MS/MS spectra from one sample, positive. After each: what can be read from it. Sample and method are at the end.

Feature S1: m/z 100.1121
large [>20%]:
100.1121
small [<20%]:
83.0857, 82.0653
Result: Composition C6H14N+; not identified further. RT 443 s.
Assigned peaks: 83.0857 C6H11+ loss of NH3; 100.1121 C6H14N+ precursor

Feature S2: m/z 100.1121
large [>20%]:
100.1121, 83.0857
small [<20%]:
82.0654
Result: Composition C6H14N+; not identified further. RT 448 s.
Assigned peaks: 83.0857 C6H11+ loss of NH3; 100.1121 C6H14N+ precursor

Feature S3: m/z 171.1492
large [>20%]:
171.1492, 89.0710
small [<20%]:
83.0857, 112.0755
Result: Likely formula C9H18N2O ([M+H]+, ion C9H19N2O+). RT 582 s.
Assigned peaks: 83.0857 C6H11+ loss of C3H8N2O; 89.0710 C3H9N2O+ loss of C6H10; 171.1492 C9H19N2O+ precursor

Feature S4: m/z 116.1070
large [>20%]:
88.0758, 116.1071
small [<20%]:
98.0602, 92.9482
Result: Composition C6H14NO+; not identified further. RT 600 s.
Assigned peaks: 88.0758 C4H10NO+ loss of C2H4; 116.1071 C6H14NO+ precursor

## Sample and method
Organism or sample type: Homo sapiens
Instrument: Q Exactive
Sample metadata: method: C18 reverse phase, ESI positive, Q Exactive; material: tooth powder; extract: methanol-water (1:1); clinical group: no disease reported
Data set: phase2 1000 teeth
Tags: Teeth, Stains
